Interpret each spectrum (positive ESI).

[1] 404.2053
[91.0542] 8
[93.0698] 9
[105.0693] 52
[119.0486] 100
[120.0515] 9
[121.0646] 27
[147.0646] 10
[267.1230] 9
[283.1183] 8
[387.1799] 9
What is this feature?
Likely formula C22H26O6 ([M+NH4]+, ion C22H30NO6+). Estimated probability 0.99. It comes off at 8.9 min.
Candidates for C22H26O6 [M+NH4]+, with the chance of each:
- 0.44 Cc1ccc(C2OC3COC(c4ccc(C)cc4)OC3C(C(O)CO)O2)cc1
- 0.07 Cc1ccc(C2OCC(C(O)C(O)C3COC(c4ccc(C)cc4)O3)O2)cc1
- 0.04 Cc1ccc(C2OCC(C3OC(c4ccc(C)cc4)OC3C(O)CO)O2)cc1
- 0.03 Cc1cccc(C2OC3COC(c4cccc(C)c4)OC3C(C(O)CO)O2)c1
- 0.42 something else
Peaks:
- m/z 91.0542 C7H7+
- m/z 93.0698 C7H9+
- m/z 105.0693 C8H9+
- m/z 119.0486 C8H7O+
- m/z 121.0646 C8H9O+
- m/z 147.0646 C6H11O4+
- m/z 267.1230 C14H19O5+ (loss of C8H11NO)
- m/z 283.1183 C14H19O6+ (loss of C8H11N)
- m/z 387.1799 C22H27O6+ (loss of NH3)

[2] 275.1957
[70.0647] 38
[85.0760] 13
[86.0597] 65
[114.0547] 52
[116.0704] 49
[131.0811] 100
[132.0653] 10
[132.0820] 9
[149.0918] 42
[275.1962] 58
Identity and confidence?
Likely formula C13H26N2O4 ([M+H]+, ion C13H27N2O4+). Class: Carboxylic acids and derivatives. Estimated probability 1.00. It comes off at 6.0 min.
Candidates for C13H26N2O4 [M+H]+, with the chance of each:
- 0.13 CCCCCCCC(=O)N(O)CCCC(N)C(=O)O (in silico)
- 0.87 something else
Peaks:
- m/z 70.0647 C4H8N+
- m/z 85.0760 C4H9N2+ (loss of C9H18O4)
- m/z 86.0597 C4H8NO+ (loss of C9H19NO3)
- m/z 114.0547 C5H8NO2+ (loss of C8H19NO2)
- m/z 116.0704 C5H10NO2+ (loss of C8H17NO2)
- m/z 131.0811 C5H11N2O2+ (loss of C8H16O2)
- m/z 132.0653 C5H10NO3+ (loss of C8H17NO)
- m/z 149.0918 C5H13N2O3+ (loss of C8H14O)
- m/z 275.1962 C13H27N2O4+ (precursor)

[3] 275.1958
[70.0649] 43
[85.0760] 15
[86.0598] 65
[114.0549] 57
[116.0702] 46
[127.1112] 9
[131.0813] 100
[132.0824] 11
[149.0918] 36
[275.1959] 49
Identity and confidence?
Likely formula C13H26N2O4 ([M+H]+, ion C13H27N2O4+). Class: Carboxylic acids and derivatives. Estimated probability 1.00. It comes off at 5.7 min.
Candidates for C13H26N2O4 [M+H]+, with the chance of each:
- 0.13 CCCCCCCC(=O)N(O)CCCC(N)C(=O)O (in silico)
- 0.87 something else
Peaks:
- m/z 70.0649 C4H8N+
- m/z 85.0760 C4H9N2+ (loss of C9H18O4)
- m/z 86.0598 C4H8NO+ (loss of C9H19NO3)
- m/z 114.0549 C5H8NO2+ (loss of C8H19NO2)
- m/z 116.0702 C5H10NO2+ (loss of C8H17NO2)
- m/z 127.1112 C8H15O+ (loss of C5H12N2O3)
- m/z 131.0813 C5H11N2O2+ (loss of C8H16O2)
- m/z 149.0918 C5H13N2O3+ (loss of C8H14O)
- m/z 275.1959 C13H27N2O4+ (precursor)

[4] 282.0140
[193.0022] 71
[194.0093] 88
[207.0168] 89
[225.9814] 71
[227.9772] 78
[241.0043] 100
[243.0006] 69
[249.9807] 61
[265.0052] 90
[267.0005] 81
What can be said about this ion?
No annotation. It comes off at 6.8 min.

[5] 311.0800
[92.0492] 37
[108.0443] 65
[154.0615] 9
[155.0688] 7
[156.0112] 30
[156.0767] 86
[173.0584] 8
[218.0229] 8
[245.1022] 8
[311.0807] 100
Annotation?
Sulfadimethoxine, C12H14N4O4S, [M+H]+, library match (level 2). SMILES COc1cc(NS(=O)(=O)c2ccc(N)cc2)nc(OC)n1 The spectrum does not separate it from Sulfadoxine (COc1ncnc(NS(=O)(=O)c2ccc(N)cc2)c1OC). Class: Benzenoids > Benzene and substituted derivatives. It comes off at 5.5 min.
Peaks:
- m/z 92.0492 C6H6N+
- m/z 108.0443 C6H6NO+
- m/z 154.0615 C6H8N3O2+ (loss of C6H7NO2S)
- m/z 156.0112 C6H6NO2S+ (loss of C6H9N3O2)
- m/z 156.0767 C6H10N3O2+ (loss of C6H5NO2S)
- m/z 218.0229 C6H8N3O4S+ (loss of C6H7N)
- m/z 245.1022 C12H13N4O2+ (loss of H2O2S)
- m/z 311.0807 C12H15N4O4S+ (precursor)

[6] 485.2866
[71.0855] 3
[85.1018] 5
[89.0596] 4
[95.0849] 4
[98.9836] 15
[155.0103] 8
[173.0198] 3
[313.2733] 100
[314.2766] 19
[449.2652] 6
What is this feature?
Tentative: LPG 16:0 (C22H45O9P, [M+H]+). Branching and the place of the chain on the backbone are not determined. It comes off at 11.4 min.
Peaks:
- m/z 155.0103 C3H8O5P+
- m/z 173.0198 C3H10O6P+
- m/z 313.2733 C19H37O3+ (loss of C3H9O6P)
- m/z 449.2652 C22H42O7P+ (loss of 2 H2O)

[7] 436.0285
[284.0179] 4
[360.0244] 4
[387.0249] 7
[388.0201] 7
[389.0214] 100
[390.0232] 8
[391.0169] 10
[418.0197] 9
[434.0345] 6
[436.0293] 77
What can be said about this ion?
The ion is best explained as C15H11FN7O4S2+. It comes off at 8.5 min.
Peaks:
- m/z 389.0214 C15H11N5O4S2+•
- m/z 418.0197 C15H9FN7O3S2+ (loss of H2O)
- m/z 436.0293 C15H11FN7O4S2+ (precursor)

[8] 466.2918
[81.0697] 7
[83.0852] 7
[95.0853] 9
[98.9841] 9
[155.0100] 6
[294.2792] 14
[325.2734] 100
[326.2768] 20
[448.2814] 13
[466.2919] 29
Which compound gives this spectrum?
Lipid: LPE 17:1 (C22H44NO7P, [M+H]+). It comes off at 11.4 min.
Peaks:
- m/z 81.0697 C6H9+
- m/z 83.0852 C6H11+
- m/z 95.0853 C7H11+
- m/z 98.9841 H4O4P+
- m/z 155.0100 C3H8O5P+
- m/z 294.2792 C19H36NO+ (loss of C3H9O6P)
- m/z 325.2734 C20H37O3+ (loss of C2H8NO4P)
- m/z 448.2814 C22H43NO6P+ (loss of H2O)
- m/z 466.2919 C22H45NO7P+ (precursor)

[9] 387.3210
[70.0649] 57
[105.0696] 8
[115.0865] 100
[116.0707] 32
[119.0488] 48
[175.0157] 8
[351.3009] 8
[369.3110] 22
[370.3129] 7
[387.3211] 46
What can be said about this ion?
Likely formula C21H42N2O4 ([M+H]+, ion C21H43N2O4+). Class: Carboxylic acids and derivatives. Estimated probability 1.00. It comes off at 10.4 min.
Peaks:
- m/z 70.0649 C4H8N+
- m/z 105.0696 C8H9+
- m/z 115.0865 C5H11N2O+
- m/z 116.0707 C5H10NO2+
- m/z 119.0488 C8H7O+
- m/z 351.3009 C21H39N2O2+ (loss of 2 H2O)
- m/z 369.3110 C21H41N2O3+ (loss of H2O)
- m/z 387.3211 C21H43N2O4+ (precursor)

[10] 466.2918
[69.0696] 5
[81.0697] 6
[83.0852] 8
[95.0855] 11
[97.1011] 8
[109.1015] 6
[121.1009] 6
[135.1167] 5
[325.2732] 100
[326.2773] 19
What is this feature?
lysophosphatidylethanolamine; LPE 17:1; C22H44NO7P; [M+H]+. It comes off at 11.2 min.
Peaks:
- m/z 69.0696 C5H9+
- m/z 81.0697 C6H9+
- m/z 83.0852 C6H11+
- m/z 95.0855 C7H11+
- m/z 97.1011 C7H13+
- m/z 109.1015 C8H13+
- m/z 121.1009 C9H13+
- m/z 135.1167 C10H15+
- m/z 325.2732 C20H37O3+ (loss of C2H8NO4P)

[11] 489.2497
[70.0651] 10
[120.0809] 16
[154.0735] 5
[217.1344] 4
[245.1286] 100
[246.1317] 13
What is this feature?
Composition C28H33N4O4+; not identified further. Class: Carboxylic acids and derivatives. Estimated probability 1.00. It comes off at 4.6 min.
Peaks:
- m/z 70.0651 C4H8N+
- m/z 120.0809 C8H10N+
- m/z 245.1286 C14H17N2O2+

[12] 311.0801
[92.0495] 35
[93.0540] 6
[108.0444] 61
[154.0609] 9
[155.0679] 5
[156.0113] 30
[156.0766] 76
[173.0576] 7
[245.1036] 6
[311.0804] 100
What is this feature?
[M+H]+ of Sulfadimethoxine (C12H14N4O4S); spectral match. COc1cc(NS(=O)(=O)c2ccc(N)cc2)nc(OC)n1 Could also be Sulfadoxine (COc1ncnc(NS(=O)(=O)c2ccc(N)cc2)c1OC). It comes off at 5.8 min.
Peaks:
- m/z 92.0495 C6H6N+
- m/z 108.0444 C6H6NO+
- m/z 154.0609 C6H8N3O2+ (loss of C6H7NO2S)
- m/z 156.0113 C6H6NO2S+ (loss of C6H9N3O2)
- m/z 156.0766 C6H10N3O2+ (loss of C6H5NO2S)
- m/z 245.1036 C12H13N4O2+ (loss of H2O2S)
- m/z 311.0804 C12H15N4O4S+ (precursor)

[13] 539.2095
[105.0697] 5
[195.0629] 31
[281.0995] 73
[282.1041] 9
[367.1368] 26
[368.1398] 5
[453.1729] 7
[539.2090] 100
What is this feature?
Composition C24H36NaO12+; not identified further. Estimated probability 1.00. It comes off at 10.4 min.
Peaks:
- m/z 105.0697 C8H9+
- m/z 195.0629 C8H12NaO4+
- m/z 281.0995 C12H18NaO6+
- m/z 539.2090 C24H36NaO12+ (precursor)

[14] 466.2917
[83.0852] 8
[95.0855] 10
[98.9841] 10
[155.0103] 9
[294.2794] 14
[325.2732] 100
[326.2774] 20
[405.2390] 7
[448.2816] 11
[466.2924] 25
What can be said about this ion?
Lipid: LPE 17:1 (C22H44NO7P, [M+H]+). It comes off at 11.4 min.
Peaks:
- m/z 83.0852 C6H11+
- m/z 95.0855 C7H11+
- m/z 98.9841 H4O4P+
- m/z 155.0103 C3H8O5P+
- m/z 294.2794 C19H36NO+ (loss of C3H9O6P)
- m/z 325.2732 C20H37O3+ (loss of C2H8NO4P)
- m/z 405.2390 C20H38O6P+ (loss of C2H7NO)
- m/z 448.2816 C22H43NO6P+ (loss of H2O)
- m/z 466.2924 C22H45NO7P+ (precursor)

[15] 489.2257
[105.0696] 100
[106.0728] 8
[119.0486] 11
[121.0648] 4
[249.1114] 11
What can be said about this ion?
No confident match or formula. It comes off at 9.2 min.

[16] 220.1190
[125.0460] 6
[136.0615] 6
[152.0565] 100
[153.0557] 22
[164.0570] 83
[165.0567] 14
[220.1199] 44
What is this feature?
Likely formula C10H13N5O ([M+H]+, ion C10H14N5O+). Estimated probability 0.99. It comes off at 4.7 min.
Candidates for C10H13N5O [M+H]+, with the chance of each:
- 0.42 8-oxo-isopentenyladenine, CC(C)=CCNc1ncnc2[nH]c(=O)[nH]c12
- 0.18 6-(3-methylbut-2-enylimino)-3,5-dihydropurin-2-one, CC(C)=CCN=C1NC(=O)NC2=NC=NC21
- 0.40 something else
Peaks:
- m/z 125.0460 C4H5N4O+ (loss of C6H9N)
- m/z 136.0615 C5H6N5+ (loss of C5H8O)
- m/z 152.0565 C5H6N5O+ (loss of C5H8)
- m/z 164.0570 C6H6N5O+ (loss of C4H8)
- m/z 220.1199 C10H14N5O+ (precursor)

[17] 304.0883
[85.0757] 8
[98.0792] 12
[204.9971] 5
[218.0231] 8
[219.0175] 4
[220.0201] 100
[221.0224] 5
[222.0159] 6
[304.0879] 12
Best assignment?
Unknown. It comes off at 7.3 min.

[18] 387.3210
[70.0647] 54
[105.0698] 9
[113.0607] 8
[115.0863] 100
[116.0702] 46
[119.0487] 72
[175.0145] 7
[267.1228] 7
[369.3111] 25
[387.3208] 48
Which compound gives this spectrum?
Level 3: related to FA 16:1 amide of ornithine, with +H2O (+18.0106 Da). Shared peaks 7, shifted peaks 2. That gives C21H43N2O4+. The link is tentative. It comes off at 10.4 min.
Peaks:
- m/z 70.0647 C4H8N+
- m/z 105.0698 C8H9+
- m/z 115.0863 C5H11N2O+
- m/z 116.0702 C5H10NO2+
- m/z 369.3111 C21H41N2O3+ (loss of H2O)
- m/z 387.3208 C21H43N2O4+ (precursor)

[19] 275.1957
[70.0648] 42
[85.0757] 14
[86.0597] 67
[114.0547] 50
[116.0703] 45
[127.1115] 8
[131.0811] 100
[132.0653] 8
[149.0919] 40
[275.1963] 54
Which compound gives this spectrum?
Likely formula C13H26N2O4 ([M+H]+, ion C13H27N2O4+). Class: Carboxylic acids and derivatives. Estimated probability 1.00. It comes off at 5.9 min.
Candidates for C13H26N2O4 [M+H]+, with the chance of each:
- 0.13 CCCCCCCC(=O)N(O)CCCC(N)C(=O)O (in silico)
- 0.87 something else
Peaks:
- m/z 70.0648 C4H8N+
- m/z 85.0757 C4H9N2+ (loss of C9H18O4)
- m/z 86.0597 C4H8NO+ (loss of C9H19NO3)
- m/z 114.0547 C5H8NO2+ (loss of C8H19NO2)
- m/z 116.0703 C5H10NO2+ (loss of C8H17NO2)
- m/z 127.1115 C8H15O+ (loss of C5H12N2O3)
- m/z 131.0811 C5H11N2O2+ (loss of C8H16O2)
- m/z 132.0653 C5H10NO3+ (loss of C8H17NO)
- m/z 149.0919 C5H13N2O3+ (loss of C8H14O)
- m/z 275.1963 C13H27N2O4+ (precursor)

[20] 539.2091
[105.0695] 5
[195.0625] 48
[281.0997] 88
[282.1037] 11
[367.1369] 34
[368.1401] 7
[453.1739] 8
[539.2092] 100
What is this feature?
Composition C24H36NaO12+; not identified further. Estimated probability 1.00. It comes off at 10.4 min.
Peaks:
- m/z 105.0695 C8H9+
- m/z 195.0625 C8H12NaO4+
- m/z 539.2092 C24H36NaO12+ (precursor)

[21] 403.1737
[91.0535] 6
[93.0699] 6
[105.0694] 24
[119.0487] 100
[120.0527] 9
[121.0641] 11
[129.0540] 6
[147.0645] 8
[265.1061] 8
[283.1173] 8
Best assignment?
Likely formula C22H26O7 ([M+H]+, ion C22H27O7+). Class: Benzene and substituted derivatives. Estimated probability 0.96. It comes off at 9.2 min.
Candidates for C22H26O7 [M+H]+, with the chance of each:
- 0.06 Cc1ccc(C2OC3COC(c4ccc(CO)cc4)OC3C(C(O)CO)O2)cc1 (in silico)
- 0.04 Cc1ccc(C2OCC3OC(c4ccc(CO)cc4)OC(C(O)CO)C3O2)cc1 (in silico)
- 0.04 Cc1ccc(C(=O)OCC(O)C(O)C(O)C2COC(c3ccc(C)cc3)O2)cc1 (in silico)
- 0.86 something else
Peaks:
- m/z 91.0535 C7H7+
- m/z 93.0699 C7H9+
- m/z 105.0694 C8H9+
- m/z 119.0487 C8H7O+
- m/z 121.0641 C8H9O+
- m/z 129.0540 C6H9O3+
- m/z 147.0645 C6H11O4+
- m/z 265.1061 C14H17O5+ (loss of C8H10O2)
- m/z 283.1173 C14H19O6+ (loss of C8H8O)

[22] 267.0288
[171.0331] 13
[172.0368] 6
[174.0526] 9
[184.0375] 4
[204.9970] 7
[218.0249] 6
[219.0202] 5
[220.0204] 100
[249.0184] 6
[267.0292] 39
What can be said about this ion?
No annotation. It comes off at 5.1 min.

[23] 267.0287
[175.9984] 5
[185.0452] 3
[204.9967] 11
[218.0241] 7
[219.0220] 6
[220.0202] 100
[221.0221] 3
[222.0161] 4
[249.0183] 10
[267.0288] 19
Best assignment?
Not annotated. It comes off at 5.9 min.

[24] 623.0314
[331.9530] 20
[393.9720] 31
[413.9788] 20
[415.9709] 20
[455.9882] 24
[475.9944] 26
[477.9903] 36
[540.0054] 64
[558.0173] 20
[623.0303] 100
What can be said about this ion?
No confident match or formula. It comes off at 5.3 min.

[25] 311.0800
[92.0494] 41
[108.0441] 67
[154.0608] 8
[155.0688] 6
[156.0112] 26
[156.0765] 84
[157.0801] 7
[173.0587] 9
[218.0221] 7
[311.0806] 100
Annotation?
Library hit: Sulfadimethoxine; C12H14N4O4S; [M+H]+; COc1cc(NS(=O)(=O)c2ccc(N)cc2)nc(OC)n1. The isomer Sulfadoxine (COc1ncnc(NS(=O)(=O)c2ccc(N)cc2)c1OC) fits about as well. Class: Benzene and substituted derivatives. It comes off at 5.5 min.
Peaks:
- m/z 92.0494 C6H6N+
- m/z 108.0441 C6H6NO+
- m/z 154.0608 C6H8N3O2+ (loss of C6H7NO2S)
- m/z 156.0112 C6H6NO2S+ (loss of C6H9N3O2)
- m/z 156.0765 C6H10N3O2+ (loss of C6H5NO2S)
- m/z 218.0221 C6H8N3O4S+ (loss of C6H7N)
- m/z 311.0806 C12H15N4O4S+ (precursor)

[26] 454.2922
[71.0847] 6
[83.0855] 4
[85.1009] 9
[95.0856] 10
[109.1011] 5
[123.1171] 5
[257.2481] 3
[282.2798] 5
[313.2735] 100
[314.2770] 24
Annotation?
LPE 16:0, C21H44NO7P, [M+H]+; lysophosphatidylethanolamine by its class-specific fragments. It comes off at 11.3 min.
Peaks:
- m/z 71.0847 C5H11+
- m/z 83.0855 C6H11+
- m/z 85.1009 C6H13+
- m/z 95.0856 C7H11+
- m/z 109.1011 C8H13+
- m/z 123.1171 C9H15+
- m/z 282.2798 C18H36NO+ (loss of C3H9O6P)
- m/z 313.2735 C19H37O3+ (loss of C2H8NO4P)

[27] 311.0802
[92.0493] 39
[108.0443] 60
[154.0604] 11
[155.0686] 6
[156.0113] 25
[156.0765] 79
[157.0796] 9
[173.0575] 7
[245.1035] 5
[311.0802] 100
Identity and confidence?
C12H14N4O4S, seen as [M+H]+. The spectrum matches Sulfadimethoxine, COc1cc(NS(=O)(=O)c2ccc(N)cc2)nc(OC)n1 (MSI level 2). Alternative with the same formula: Sulfadoxine (COc1ncnc(NS(=O)(=O)c2ccc(N)cc2)c1OC). It comes off at 5.7 min.
Peaks:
- m/z 92.0493 C6H6N+
- m/z 108.0443 C6H6NO+
- m/z 154.0604 C6H8N3O2+ (loss of C6H7NO2S)
- m/z 156.0113 C6H6NO2S+ (loss of C6H9N3O2)
- m/z 156.0765 C6H10N3O2+ (loss of C6H5NO2S)
- m/z 245.1035 C12H13N4O2+ (loss of H2O2S)
- m/z 311.0802 C12H15N4O4S+ (precursor)

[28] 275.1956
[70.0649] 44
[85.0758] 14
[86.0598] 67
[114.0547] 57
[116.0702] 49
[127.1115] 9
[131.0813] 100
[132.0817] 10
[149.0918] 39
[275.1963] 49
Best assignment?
Likely formula C13H26N2O4 ([M+H]+, ion C13H27N2O4+). Class: Carboxylic acids and derivatives. Estimated probability 1.00. It comes off at 5.7 min.
Candidates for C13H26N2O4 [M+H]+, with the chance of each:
- 0.13 CCCCCCCC(=O)N(O)CCCC(N)C(=O)O (in silico)
- 0.87 something else
Peaks:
- m/z 70.0649 C4H8N+
- m/z 85.0758 C4H9N2+ (loss of C9H18O4)
- m/z 86.0598 C4H8NO+ (loss of C9H19NO3)
- m/z 114.0547 C5H8NO2+ (loss of C8H19NO2)
- m/z 116.0702 C5H10NO2+ (loss of C8H17NO2)
- m/z 127.1115 C8H15O+ (loss of C5H12N2O3)
- m/z 131.0813 C5H11N2O2+ (loss of C8H16O2)
- m/z 149.0918 C5H13N2O3+ (loss of C8H14O)
- m/z 275.1963 C13H27N2O4+ (precursor)

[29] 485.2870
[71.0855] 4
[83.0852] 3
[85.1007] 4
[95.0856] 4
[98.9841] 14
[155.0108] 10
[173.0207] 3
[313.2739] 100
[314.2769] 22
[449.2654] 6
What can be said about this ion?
[M+H]+ of LPG 16:0, C22H45O9P; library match, given at the level the spectrum supports. Belongs to lysophosphatidylglycerol. It comes off at 11.4 min.
Peaks:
- m/z 155.0108 C3H8O5P+
- m/z 173.0207 C3H10O6P+
- m/z 313.2739 C19H37O3+ (loss of C3H9O6P)
- m/z 449.2654 C22H42O7P+ (loss of 2 H2O)

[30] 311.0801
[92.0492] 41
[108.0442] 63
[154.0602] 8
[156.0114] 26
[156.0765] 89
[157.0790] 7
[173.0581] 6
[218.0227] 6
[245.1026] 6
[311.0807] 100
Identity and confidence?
Neutral formula C12H14N4O4S ([M+H]+); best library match Sulfadimethoxine, SMILES COc1cc(NS(=O)(=O)c2ccc(N)cc2)nc(OC)n1. The spectrum does not separate it from Sulfadoxine (COc1ncnc(NS(=O)(=O)c2ccc(N)cc2)c1OC). It comes off at 5.8 min.
Peaks:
- m/z 92.0492 C6H6N+
- m/z 108.0442 C6H6NO+
- m/z 154.0602 C6H8N3O2+ (loss of C6H7NO2S)
- m/z 156.0114 C6H6NO2S+ (loss of C6H9N3O2)
- m/z 156.0765 C6H10N3O2+ (loss of C6H5NO2S)
- m/z 218.0227 C6H8N3O4S+ (loss of C6H7N)
- m/z 245.1026 C12H13N4O2+ (loss of H2O2S)
- m/z 311.0807 C12H15N4O4S+ (precursor)

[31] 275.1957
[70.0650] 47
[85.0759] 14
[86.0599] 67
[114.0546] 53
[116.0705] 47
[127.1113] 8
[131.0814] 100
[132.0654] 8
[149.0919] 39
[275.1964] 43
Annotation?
Likely formula C13H26N2O4 ([M+H]+, ion C13H27N2O4+). Class: Carboxylic acids and derivatives. Estimated probability 1.00. It comes off at 5.7 min.
Candidates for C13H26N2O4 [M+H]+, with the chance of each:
- 0.13 CCCCCCCC(=O)N(O)CCCC(N)C(=O)O (in silico)
- 0.87 something else
Peaks:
- m/z 70.0650 C4H8N+
- m/z 85.0759 C4H9N2+ (loss of C9H18O4)
- m/z 86.0599 C4H8NO+ (loss of C9H19NO3)
- m/z 114.0546 C5H8NO2+ (loss of C8H19NO2)
- m/z 116.0705 C5H10NO2+ (loss of C8H17NO2)
- m/z 127.1113 C8H15O+ (loss of C5H12N2O3)
- m/z 131.0814 C5H11N2O2+ (loss of C8H16O2)
- m/z 132.0654 C5H10NO3+ (loss of C8H17NO)
- m/z 149.0919 C5H13N2O3+ (loss of C8H14O)
- m/z 275.1964 C13H27N2O4+ (precursor)

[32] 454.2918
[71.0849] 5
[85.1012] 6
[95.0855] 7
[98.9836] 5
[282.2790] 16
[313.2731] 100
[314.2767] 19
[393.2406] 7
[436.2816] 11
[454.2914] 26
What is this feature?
Fragments are those of a lysophosphatidylethanolamine. Mass fits LPE 16:0, C21H44NO7P, as [M+H]+. Branching and the place of the chain on the backbone are not determined. It comes off at 11.6 min.
Peaks:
- m/z 71.0849 C5H11+
- m/z 85.1012 C6H13+
- m/z 95.0855 C7H11+
- m/z 98.9836 H4O4P+
- m/z 282.2790 C18H36NO+ (loss of C3H9O6P)
- m/z 313.2731 C19H37O3+ (loss of C2H8NO4P)
- m/z 393.2406 C19H38O6P+ (loss of C2H7NO)
- m/z 436.2816 C21H43NO6P+ (loss of H2O)
- m/z 454.2914 C21H45NO7P+ (precursor)

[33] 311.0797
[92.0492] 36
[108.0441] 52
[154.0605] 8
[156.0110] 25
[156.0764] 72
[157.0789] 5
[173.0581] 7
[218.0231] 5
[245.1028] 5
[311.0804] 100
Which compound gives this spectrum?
Putatively Sulfadimethoxine (C12H14N4O4S, [M+H]+): COc1cc(NS(=O)(=O)c2ccc(N)cc2)nc(OC)n1 Could also be Sulfadoxine (COc1ncnc(NS(=O)(=O)c2ccc(N)cc2)c1OC). (Benzenoids / Benzene and substituted derivatives). It comes off at 6.0 min.
Peaks:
- m/z 92.0492 C6H6N+
- m/z 108.0441 C6H6NO+
- m/z 154.0605 C6H8N3O2+ (loss of C6H7NO2S)
- m/z 156.0110 C6H6NO2S+ (loss of C6H9N3O2)
- m/z 156.0764 C6H10N3O2+ (loss of C6H5NO2S)
- m/z 218.0231 C6H8N3O4S+ (loss of C6H7N)
- m/z 245.1028 C12H13N4O2+ (loss of H2O2S)
- m/z 311.0804 C12H15N4O4S+ (precursor)

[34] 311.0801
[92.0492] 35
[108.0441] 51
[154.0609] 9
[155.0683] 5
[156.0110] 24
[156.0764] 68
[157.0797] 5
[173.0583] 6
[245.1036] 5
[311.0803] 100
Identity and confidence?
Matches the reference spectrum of Sulfadimethoxine. Formula C12H14N4O4S, ion [M+H]+, structure n1c(OC)cc(NS(=O)(=O)c2ccc(N)cc2)nc1OC. The spectrum does not separate it from Sulfadoxine (COc1ncnc(NS(=O)(=O)c2ccc(N)cc2)c1OC). It comes off at 6.0 min.
Peaks:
- m/z 92.0492 C6H6N+
- m/z 108.0441 C6H6NO+
- m/z 154.0609 C6H8N3O2+ (loss of C6H7NO2S)
- m/z 156.0110 C6H6NO2S+ (loss of C6H9N3O2)
- m/z 156.0764 C6H10N3O2+ (loss of C6H5NO2S)
- m/z 245.1036 C12H13N4O2+ (loss of H2O2S)
- m/z 311.0803 C12H15N4O4S+ (precursor)

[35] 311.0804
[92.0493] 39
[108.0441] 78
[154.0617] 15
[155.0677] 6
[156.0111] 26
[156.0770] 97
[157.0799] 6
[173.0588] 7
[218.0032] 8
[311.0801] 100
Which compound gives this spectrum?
Putatively Sulfadimethoxine (C12H14N4O4S, [M+H]+): COc1cc(NS(=O)(=O)c2ccc(N)cc2)nc(OC)n1 Alternative with the same formula: Sulfadoxine (COc1ncnc(NS(=O)(=O)c2ccc(N)cc2)c1OC). It comes off at 5.2 min.
Peaks:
- m/z 92.0493 C6H6N+
- m/z 108.0441 C6H6NO+
- m/z 156.0111 C6H6NO2S+ (loss of C6H9N3O2)
- m/z 156.0770 C6H10N3O2+ (loss of C6H5NO2S)
- m/z 311.0801 C12H15N4O4S+ (precursor)

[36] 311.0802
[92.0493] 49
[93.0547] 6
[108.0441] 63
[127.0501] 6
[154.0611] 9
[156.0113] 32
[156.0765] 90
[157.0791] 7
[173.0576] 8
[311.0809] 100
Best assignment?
C12H14N4O4S, seen as [M+H]+. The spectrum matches Sulfadimethoxine, COc1cc(NS(=O)(=O)c2ccc(N)cc2)nc(OC)n1 (MSI level 2). Ambiguous: Sulfadoxine (COc1ncnc(NS(=O)(=O)c2ccc(N)cc2)c1OC) fits too. Belongs to Benzene and substituted derivatives. It comes off at 5.5 min.
Peaks:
- m/z 92.0493 C6H6N+
- m/z 108.0441 C6H6NO+
- m/z 127.0501 C5H7N2O2+ (loss of C7H8N2O2S)
- m/z 154.0611 C6H8N3O2+ (loss of C6H7NO2S)
- m/z 156.0113 C6H6NO2S+ (loss of C6H9N3O2)
- m/z 156.0765 C6H10N3O2+ (loss of C6H5NO2S)
- m/z 311.0809 C12H15N4O4S+ (precursor)

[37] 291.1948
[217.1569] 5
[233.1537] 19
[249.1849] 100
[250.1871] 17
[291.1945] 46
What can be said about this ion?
Composition C18H27O3+; not identified further. Estimated probability 0.99. It comes off at 11.1 min.
Peaks:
- m/z 217.1569 C15H21O+ (loss of C3H6O2)
- m/z 233.1537 C15H21O2+ (loss of C3H6O)
- m/z 249.1849 C16H25O2+ (loss of C2H2O)
- m/z 291.1945 C18H27O3+ (precursor)

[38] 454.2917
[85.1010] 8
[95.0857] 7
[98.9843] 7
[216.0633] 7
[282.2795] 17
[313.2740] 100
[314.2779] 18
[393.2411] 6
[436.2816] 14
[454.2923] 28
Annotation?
[M+H]+ of LPE 16:0, C21H44NO7P (rule-based lipid annotation). It comes off at 11.6 min.
Peaks:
- m/z 85.1010 C6H13+
- m/z 95.0857 C7H11+
- m/z 98.9843 H4O4P+
- m/z 216.0633 C5H15NO6P+
- m/z 282.2795 C18H36NO+ (loss of C3H9O6P)
- m/z 313.2740 C19H37O3+ (loss of C2H8NO4P)
- m/z 393.2411 C19H38O6P+ (loss of C2H7NO)
- m/z 436.2816 C21H43NO6P+ (loss of H2O)
- m/z 454.2923 C21H45NO7P+ (precursor)

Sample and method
Species: Burkholderia cenocepacia
MS platform: impact II
Medium: M9 minimal medium
Extract: ethyl acetate
Strain: K56-2
Genotype: hmgA mutant (pyomelanin-producing)
Method: positive mode, impact II
Data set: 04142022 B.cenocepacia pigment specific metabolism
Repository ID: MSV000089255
